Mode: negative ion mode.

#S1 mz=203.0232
203.0236:145 "precursor" | 201.0721:162 | 161.0128:17 | 159.0337:54 | 124.9901:15 | 74.0247:14 | 61.9884:197 | 61.0181:27 | 60.0173:33 | 59.0139:999 "C2H3O2-"
Ion formula C4H11O7S-; adduct and structure open. Another ion of the same compound would help confirm this. Estimated probability 0.90. Retention time: 4.1 min. Energy setting: 40.

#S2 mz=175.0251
175.0253:740 "precursor" | 162.8346:296 | 156.9448:304 | 130.9652:323 | 115.0039:999 "C4H3O4- loss of C2H4O2" | 87.0089:631 "C3H3O3- loss of C3H4O3" | 72.9919:290 | 71.0141:337 "C3H3O2-" | 59.0139:696 "C2H3O2-"
Formula C6H8O6, ion [M-H]-. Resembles Ascorbic acid (C1(=O)OC(C(O)CO)C(O)=C1O) but not peak for peak; possibly an isomer. Could also be OCC(O)c1oc(O)c(O)c1O. (Dihydrofurans). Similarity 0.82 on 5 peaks. Retention time: 4.0 min. Energy setting: 30.

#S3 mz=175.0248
175.0252:619 "precursor" | 156.9444:182 | 144.8219:81 | 124.0608:82 | 115.0234:376 | 115.0038:999 "C4H3O4- loss of C2H4O2" | 114.0199:139 | 94.9809:84 | 87.0088:549 "C3H3O3- loss of C3H4O3" | 79.0289:89 | 71.0141:262 "C3H3O2-" | 63.9680:94 | 59.0140:377 "C2H3O2-"
Ion formula C6H7O6-; adduct and structure open. Another ion of the same compound would help confirm this. Estimated probability 0.90. Retention time: 4.3 min. Energy setting: 30.

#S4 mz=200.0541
159.0146:21 | 157.0358:52 | 119.0547:118 | 118.0509:55 "C4H8NO3- loss of C2H3NaO2" | 75.0280:44 | 74.0247:86 "C2H4NO2-" | 59.0138:999 "C2H3O2-"
Ion C6H11NNaO5-, likely [M+Na-2H]- of C6H13NO5; structure open. Another ion of the same compound would help confirm this. Estimated probability 0.90. Retention time: 4.1 min. Energy setting: 40.

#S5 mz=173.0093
173.0094:328 "precursor" | 154.9473:149 | 142.9988:634 "C5H3O5- loss of CH2O" | 131.0830:515 | 124.9882:304 | 112.9881:108 "C4HO4- loss of C2H4O2" | 111.0091:249 "C5H3O3- loss of CH2O3" | 99.0089:372 "C4H3O3- loss of C2H2O3" | 71.0140:999 "C3H3O2-" | 68.8963:81 | 58.0300:240 | 55.0192:126 "C3H3O-"
Ion formula C6H5O6-; adduct and structure open. Estimated probability 1.00. Retention time: 4.1 min. Energy setting: 40.

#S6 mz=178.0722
178.0723:999 "precursor" | 161.0872:154 | 160.0620:434 "C6H10NO4- loss of H2O" | 130.0503:204 "C5H8NO3- loss of CH4O2" | 118.0514:248 "C4H8NO3- loss of C2H4O2" | 75.0089:229 "C2H3O3-" | 59.0140:407 "C2H3O2-"
Ion formula C6H12NO5-; adduct and structure open. Estimated probability 0.99. Retention time: 4.3 min. Energy setting: 30.

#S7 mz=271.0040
271.0048:21 "precursor" | 203.0870:150 | 202.0788:187 | 201.0719:64 | 167.0202:12 | 166.0187:12 | 124.0075:999 "C2H6NO3S-" | 79.9574:92
Ion formula C4H12N2NaO6S2-; adduct and structure open. Another ion of the same compound would help confirm this. Estimated probability 0.96. Retention time: 4.0 min. Energy setting: 40.

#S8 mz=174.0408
174.0408:254 "precursor" | 155.9472:58 | 114.0198:999 "C4H4NO3- loss of C2H4O2" | 86.0247:182 "C3H4NO2- loss of C3H4O3" | 70.0300:62 "C3H4NO-" | 61.9885:90 | 58.0300:26
Ion formula C6H8NO5-; adduct and structure open. Estimated probability 0.99. Retention time: 4.3 min. Energy setting: 40.

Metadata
Instrument: Thermo Orbitrap Exploris 120
Run type: pooled QC
Sample: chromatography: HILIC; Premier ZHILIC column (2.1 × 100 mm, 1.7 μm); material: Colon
Data set: In Vivo Metabolic Flux Analysis of Glycolysis and the Pentose Phosphate Pathway Using U-¹³C-Glucose Stable Isotope Tracing
